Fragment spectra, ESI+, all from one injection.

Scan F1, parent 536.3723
**dominant, >50%** 395.353 [C25H47O3+]	536.372 [precursor]
**intermediate, 10-50%** 396.359	518.365 [C27H53NO6P+ (loss of H2O)]
**minor, <10%** 98.985	155.012 [C3H8O5P+]	173.022 [C3H10O6P+]	216.065	262.256 [C18H32N+]	364.357 [C24H46NO+]	365.363	475.322 [C25H48O6P+ (loss of C2H7NO)]	519.367	519.495
Identity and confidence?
Lipid: LPE 22:1 (C27H54NO7P, [M+H]+). Retention 9.9 min.

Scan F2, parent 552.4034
**dominant, >50%** 552.404 [precursor]
**intermediate, 10-50%** 104.108 [C5H14NO+]	184.075 [C5H15NO4P+]	369.337 [C23H45O3+]
**minor, <10%** 88.040 [C3H6NO2+]	106.051 [C3H8NO3+]	125.001 [C2H6O4P+]	173.022 [C3H10O6P+]	370.341	382.335 [C23H44NO3+]	449.306 [C23H46O6P+]	534.396 [C28H57NO6P+ (loss of H2O)]	536.335	549.473
What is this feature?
Level 3: LPC 20:0 | C28H58NO7P | [M+H]+. Retention 9.9 min.

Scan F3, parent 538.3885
**dominant, >50%** 397.368 [C25H49O3+]	538.387 [precursor]
**intermediate, 10-50%** 262.253 [C18H32N+]	366.377 [C24H48NO+]	398.374	520.376 [C27H55NO6P+ (loss of H2O)]	535.268	536.277
**minor, <10%** 447.215	462.244	476.259	477.338 [C25H50O6P+ (loss of C2H7NO)]	521.381	535.381
Best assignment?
[M+H]+ of LPE 22:0, C27H56NO7P (rule-based lipid annotation). Retention 10.6 min.

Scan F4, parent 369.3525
**dominant, >50%** 369.352 [precursor]
**intermediate, 10-50%** 147.118 [C11H15+]	161.133 [C12H17+]
**minor, <10%** 95.087 [C7H11+]	109.103 [C8H13+]	119.087 [C9H11+]	121.102 [C9H13+]	123.119 [C9H15+]	133.100	135.119	175.150 [C13H19+]	215.182 [C16H23+]	243.210	259.242 [C19H31+]
Identity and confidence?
Ion formula C27H45+; adduct and structure open. Class: Steroids and steroid derivatives. Estimated probability 1.00. Retention 10.8 min.

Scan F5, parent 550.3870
**dominant, >50%** 409.369 [C26H49O3+]	550.386 [precursor]
**intermediate, 10-50%** 410.372	532.385
**minor, <10%** 119.086 [C9H11+]	184.068	369.353 [C27H45+]	378.372	384.747	385.268	411.367	489.342	533.377	548.472
Which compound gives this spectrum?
Ion formula probably C28H57NO7P+. Class: Glycerophospholipids. Estimated probability 0.80. Retention 10.3 min.

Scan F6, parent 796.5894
**dominant, >50%** 184.075 [C5H15NO4P+]
**intermediate, 10-50%** 796.582 [precursor]
**minor, <10%** 125.003	185.076	792.587	793.496	793.586	794.485	794.606
What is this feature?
Ion formula C45H83NO8P+; adduct and structure open. Estimated probability 0.99. Retention 11.3 min.

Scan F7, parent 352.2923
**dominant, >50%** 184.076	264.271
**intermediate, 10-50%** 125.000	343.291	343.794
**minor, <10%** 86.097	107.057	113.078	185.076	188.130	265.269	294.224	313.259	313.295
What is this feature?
Unknown. Retention 10.5 min.

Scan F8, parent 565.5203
**dominant, >50%** 265.254 [C18H33O+]	283.265 [C18H35O2+]
**intermediate, 10-50%** 135.118 [C10H15+]	247.242 [C18H31+]	266.258	284.269	529.499 [C36H65O2+ (loss of 2 H2O)]	547.510 [C36H67O3+ (loss of H2O)]
**minor, <10%** 95.087 [C7H11+]	97.103 [C7H13+]	121.103 [C9H13+]	143.108 [C8H15O2+]	149.134 [C11H17+]	530.501
Best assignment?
Ion formula C36H69O4+; adduct and structure open. Class: Fatty Acyls. Estimated probability 1.00. Retention 10.8 min.

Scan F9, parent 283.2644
**dominant, >50%** 247.243 [C18H31+ (loss of 2 H2O)]	265.256 [C18H33O+ (loss of H2O)]
**intermediate, 10-50%** 83.086 [C6H11+]	85.102 [C6H13+]	97.103 [C7H13+]	99.118 [C7H15+]	125.099	135.118 [C10H15+]	139.112 [C9H15O+]	149.135	153.130 [C10H17O+]	163.149	167.145 [C11H19O+]	283.264 [precursor]
What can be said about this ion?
Ion formula C18H35O2+; adduct and structure open. Estimated probability 1.00. Retention 10.8 min.

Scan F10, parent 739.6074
**dominant, >50%** 381.298 [C21H42NaO4+]
**intermediate, 10-50%** 184.074	382.300
**minor, <10%** 185.078	599.503	603.553	736.579
Which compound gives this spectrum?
Ion formula C42H84NaO8+; adduct and structure open. Estimated probability 0.96. Retention 10.9 min.

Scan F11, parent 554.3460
**dominant, >50%** 369.337 [C23H45O3+]
**intermediate, 10-50%** 88.040 [C3H6NO2+]	106.051 [C3H8NO3+]	155.012 [C3H8O5P+]	370.341	382.334 [C23H44NO3+]	449.303 [C23H46O6P+]	536.336 [C26H51NO8P+ (loss of H2O)]	554.347 [precursor]
**minor, <10%** 98.986 [H4O4P+]	173.021 [C3H10O6P+]	260.055	383.335	537.341
Annotation?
Lipid LPS 20:0 (C26H52NO9P, [M+H]+); chains and positions are not fixed. Estimated probability 0.93. Retention 9.8 min.

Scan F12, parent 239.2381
**dominant, >50%** 85.103 [C6H13+]	95.086 [C7H11+]
**intermediate, 10-50%** 81.070 [C6H9+]	83.086 [C6H11+]	85.063	97.102 [C7H13+]	99.079	109.104	110.106	137.122	151.149 [C11H19+ (loss of C5H12O)]	155.186	156.182	239.238 [precursor]
Which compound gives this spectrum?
Ion formula C16H31O+; adduct and structure open. Estimated probability 1.00. Retention 10.6 min.

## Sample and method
Sample origin: Mus musculus
Instrument: Bruker impact HD (Q-TOF)
Preparation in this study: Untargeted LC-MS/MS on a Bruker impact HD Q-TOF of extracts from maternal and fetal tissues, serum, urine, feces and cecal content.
Run details: time: embryonic day 17.5; material: colon
Title: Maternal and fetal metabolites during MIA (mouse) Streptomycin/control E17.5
